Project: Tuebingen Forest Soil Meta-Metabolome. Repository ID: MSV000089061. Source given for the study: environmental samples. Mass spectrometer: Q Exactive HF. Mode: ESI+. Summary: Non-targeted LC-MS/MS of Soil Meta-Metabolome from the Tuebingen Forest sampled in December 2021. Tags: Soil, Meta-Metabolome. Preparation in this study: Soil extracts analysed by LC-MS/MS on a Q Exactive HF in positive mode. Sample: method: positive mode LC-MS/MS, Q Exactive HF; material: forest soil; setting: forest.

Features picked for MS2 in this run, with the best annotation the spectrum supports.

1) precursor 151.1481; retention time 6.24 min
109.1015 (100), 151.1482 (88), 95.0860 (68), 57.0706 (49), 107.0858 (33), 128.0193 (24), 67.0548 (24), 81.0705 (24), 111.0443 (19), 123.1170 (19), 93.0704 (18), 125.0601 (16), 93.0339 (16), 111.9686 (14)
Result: The ion is C11H19+.
Fragment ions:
57.0706 C4H9+ (loss of C7H10)
67.0548 C5H7+ (loss of C6H12)
81.0705 C6H9+ (loss of C5H10)
93.0704 C7H9+ (loss of C4H10)
95.0860 C7H11+ (loss of C4H8)
107.0858 C8H11+ (loss of C3H8)
109.1015 C8H13+ (loss of C3H6)
123.1170 C9H15+ (loss of C2H4)
151.1482 precursor

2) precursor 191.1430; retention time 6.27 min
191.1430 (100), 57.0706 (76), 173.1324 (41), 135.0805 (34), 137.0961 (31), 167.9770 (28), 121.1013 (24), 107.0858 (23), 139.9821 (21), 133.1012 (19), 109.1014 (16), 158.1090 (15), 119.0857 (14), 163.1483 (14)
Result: The ion is C13H19O+.
Ranked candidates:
4-[(E)-but-2-enylidene]-3,5,5-trimethylcyclohex-2-en-1-one, CC=CC=C1C(C)=CC(=O)CC1(C)C as [M+H]+: 0.19
CC1=CC(=O)CC(C)(C)C1C=CC(C)O as [M+H-H2O]+: 0.03
something else: 0.78
Fragment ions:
57.0706 C4H9+ (loss of C9H10O)
107.0858 C8H11+ (loss of C5H8O)
109.1014 C8H13+ (loss of C5H6O)
119.0857 C9H11+ (loss of C4H8O)
121.1013 C9H13+ (loss of C4H6O)
133.1012 C10H13+ (loss of C3H6O)
135.0805 C9H11O+ (loss of C4H8)
137.0961 C9H13O+ (loss of C4H6)
158.1090 C12H14+•
163.1483 C12H19+ (loss of CO)
173.1324 C13H17+ (loss of H2O)
191.1430 precursor

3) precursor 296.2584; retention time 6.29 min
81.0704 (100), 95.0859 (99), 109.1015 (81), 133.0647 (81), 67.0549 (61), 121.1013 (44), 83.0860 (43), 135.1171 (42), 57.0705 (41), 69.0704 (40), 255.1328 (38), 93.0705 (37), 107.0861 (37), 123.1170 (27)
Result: The ion is C18H34NO2+.
Fragment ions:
57.0705 C4H9+
67.0549 C5H7+
69.0704 C5H9+
81.0704 C6H9+
83.0860 C6H11+
93.0705 C7H9+
95.0859 C7H11+
107.0861 C8H11+ (loss of C10H23NO2)
109.1015 C8H13+ (loss of C10H21NO2)
121.1013 C9H13+ (loss of C9H21NO2)
123.1170 C9H15+ (loss of C9H19NO2)
133.0647 C9H9O+ (loss of C9H25NO)
135.1171 C10H15+ (loss of C8H19NO2)

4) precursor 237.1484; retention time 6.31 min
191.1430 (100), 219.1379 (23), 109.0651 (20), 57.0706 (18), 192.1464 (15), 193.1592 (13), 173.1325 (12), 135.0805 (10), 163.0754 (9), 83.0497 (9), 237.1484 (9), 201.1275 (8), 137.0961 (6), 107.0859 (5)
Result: Likely formula C14H20O3 ([M+H]+, ion C14H21O3+).
Fragment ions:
57.0706 C4H9+ (loss of C10H12O3)
83.0497 C5H7O+ (loss of C9H14O2)
107.0859 C8H11+ (loss of C6H10O3)
109.0651 C7H9O+ (loss of C7H12O2)
135.0805 C9H11O+ (loss of C5H10O2)
137.0961 C9H13O+ (loss of C5H8O2)
163.0754 C10H11O2+ (loss of C4H10O)
173.1325 C13H17+ (loss of CH2O2 + H2O)
191.1430 C13H19O+ (loss of CH2O2)
193.1592 C13H21O+ (loss of CO2)
201.1275 C14H17O+ (loss of 2 H2O)
219.1379 C14H19O2+ (loss of H2O)
237.1484 precursor

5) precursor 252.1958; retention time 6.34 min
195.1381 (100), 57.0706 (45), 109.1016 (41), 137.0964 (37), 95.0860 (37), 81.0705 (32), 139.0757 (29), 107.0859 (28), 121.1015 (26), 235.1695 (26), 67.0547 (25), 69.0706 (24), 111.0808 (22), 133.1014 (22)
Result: Likely formula C15H22O2 ([M+NH4]+, ion C15H26NO2+).
Ranked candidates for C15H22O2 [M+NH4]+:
Polygodial, CC1(C)CCCC2(C)C(C=O)C(C=O)=CCC12: 0.12
something else: 0.88
Fragment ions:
57.0706 C4H9+ (loss of C11H17NO2)
67.0547 C5H7+ (loss of C10H19NO2)
69.0706 C5H9+ (loss of C10H17NO2)
81.0705 C6H9+ (loss of C9H17NO2)
95.0860 C7H11+ (loss of C8H15NO2)
107.0859 C8H11+ (loss of C7H15NO2)
109.1016 C8H13+ (loss of C7H13NO2)
111.0808 C7H11O+ (loss of C8H15NO)
121.1015 C9H13+ (loss of C6H13NO2)
133.1014 C10H13+ (loss of C5H13NO2)
137.0964 C9H13O+ (loss of C6H13NO)
139.0757 C8H11O2+ (loss of C7H15N)
195.1381 C12H19O2+ (loss of C3H7N)
235.1695 C15H23O2+ (loss of NH3)

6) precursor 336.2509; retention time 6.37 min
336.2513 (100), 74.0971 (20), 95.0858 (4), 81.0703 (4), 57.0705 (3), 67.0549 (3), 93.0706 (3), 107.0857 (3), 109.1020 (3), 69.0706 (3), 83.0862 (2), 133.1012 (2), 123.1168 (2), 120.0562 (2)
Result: The ion is C18H35NNaO3+. This ion alone may not settle the call.
Fragment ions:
57.0705 C4H9+
67.0549 C5H7+
69.0706 C5H9+
74.0971 C4H12N+
81.0703 C6H9+
83.0862 C6H11+
93.0706 C7H9+
95.0858 C7H11+
107.0857 C8H11+
109.1020 C8H13+
123.1168 C9H15+
133.1012 C10H13+
336.2513 precursor

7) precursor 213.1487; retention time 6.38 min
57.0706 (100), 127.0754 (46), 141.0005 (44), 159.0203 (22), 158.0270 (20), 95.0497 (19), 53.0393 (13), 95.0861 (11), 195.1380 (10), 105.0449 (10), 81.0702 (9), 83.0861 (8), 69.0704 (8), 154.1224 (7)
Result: The ion is C12H21O3+. This ion alone may not settle the call.
Fragment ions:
53.0393 C4H5+ (loss of C8H16O3)
57.0706 C4H9+ (loss of C8H12O3)
69.0704 C5H9+ (loss of C7H12O3)
81.0702 C6H9+ (loss of C6H12O3)
83.0861 C6H11+ (loss of C6H10O3)
95.0497 C6H7O+ (loss of C6H14O2)
95.0861 C7H11+ (loss of C5H10O3)
127.0754 C7H11O2+ (loss of C5H10O)
195.1380 C12H19O2+ (loss of H2O)

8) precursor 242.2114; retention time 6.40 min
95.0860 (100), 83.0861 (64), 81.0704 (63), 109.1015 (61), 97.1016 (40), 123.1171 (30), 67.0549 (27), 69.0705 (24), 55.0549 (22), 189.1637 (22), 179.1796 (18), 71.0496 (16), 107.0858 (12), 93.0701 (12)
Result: The ion is C14H28NO2+.
Fragment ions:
55.0549 C4H7+ (loss of C10H21NO2)
67.0549 C5H7+ (loss of C9H21NO2)
69.0705 C5H9+ (loss of C9H19NO2)
71.0496 C4H7O+ (loss of C10H21NO)
81.0704 C6H9+ (loss of C8H19NO2)
83.0861 C6H11+ (loss of C8H17NO2)
93.0701 C7H9+ (loss of C7H19NO2)
95.0860 C7H11+ (loss of C7H17NO2)
97.1016 C7H13+ (loss of C7H15NO2)
107.0858 C8H11+ (loss of C6H17NO2)
109.1015 C8H13+ (loss of C6H15NO2)
123.1171 C9H15+ (loss of C5H13NO2)
179.1796 C13H23+ (loss of CH5NO2)
189.1637 C14H21+ (loss of 2 H2O + NH3)

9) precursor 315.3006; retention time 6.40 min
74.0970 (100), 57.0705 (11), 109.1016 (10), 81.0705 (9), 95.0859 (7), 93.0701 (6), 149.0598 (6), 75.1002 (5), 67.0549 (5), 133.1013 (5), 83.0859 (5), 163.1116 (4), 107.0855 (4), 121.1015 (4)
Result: The ion is C18H39N2O2+. This ion alone may not settle the call.
Fragment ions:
57.0705 C4H9+
67.0549 C5H7+
74.0970 C4H12N+
81.0705 C6H9+
83.0859 C6H11+
93.0701 C7H9+
95.0859 C7H11+
107.0855 C8H11+
109.1016 C8H13+
133.1013 C10H13+ (loss of C8H26N2O2)
163.1116 C11H15O+ (loss of C7H24N2O)

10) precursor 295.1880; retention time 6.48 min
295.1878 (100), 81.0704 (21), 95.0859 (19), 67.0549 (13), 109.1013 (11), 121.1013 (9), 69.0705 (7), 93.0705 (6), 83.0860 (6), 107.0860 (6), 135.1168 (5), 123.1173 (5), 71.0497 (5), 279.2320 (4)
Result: The ion is C15H28NaO4+. This ion alone may not settle the call.
Fragment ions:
67.0549 C5H7+
69.0705 C5H9+
71.0497 C4H7O+
81.0704 C6H9+
83.0860 C6H11+
93.0705 C7H9+
95.0859 C7H11+
107.0860 C8H11+ (loss of C7H17NaO4)
109.1013 C8H13+ (loss of C7H15NaO4)
121.1013 C9H13+ (loss of C6H15NaO4)
123.1173 C9H15+ (loss of C6H13NaO4)
135.1168 C10H15+ (loss of C5H13NaO4)
295.1878 precursor

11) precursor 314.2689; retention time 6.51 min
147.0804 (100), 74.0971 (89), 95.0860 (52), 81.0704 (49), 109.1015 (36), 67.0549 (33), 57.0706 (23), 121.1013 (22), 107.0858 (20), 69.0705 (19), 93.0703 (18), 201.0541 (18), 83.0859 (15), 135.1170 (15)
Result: The ion is C18H36NO3+.
Fragment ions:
57.0706 C4H9+
67.0549 C5H7+
69.0705 C5H9+
81.0704 C6H9+
83.0859 C6H11+
93.0703 C7H9+
95.0860 C7H11+
107.0858 C8H11+
109.1015 C8H13+
121.1013 C9H13+ (loss of C9H23NO3)
135.1170 C10H15+ (loss of C8H21NO3)
147.0804 C10H11O+ (loss of C8H25NO2)

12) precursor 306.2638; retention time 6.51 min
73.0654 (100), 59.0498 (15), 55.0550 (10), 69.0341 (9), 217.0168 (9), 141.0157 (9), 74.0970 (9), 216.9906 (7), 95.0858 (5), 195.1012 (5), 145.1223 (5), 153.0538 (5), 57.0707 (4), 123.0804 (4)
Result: The ion is C16H36NO4+.
Ranked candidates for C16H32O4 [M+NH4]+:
1,6,11,16-tetraoxacycloicosane, C1CCOCCCCOCCCCOCCCCOC1: 0.33
something else: 0.67
Fragment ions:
55.0550 C4H7+
57.0707 C4H9+
59.0498 C3H7O+
69.0341 C4H5O+
73.0654 C4H9O+
95.0858 C7H11+
123.0804 C8H11O+ (loss of C8H25NO3)
145.1223 C8H17O2+ (loss of C8H19NO2)
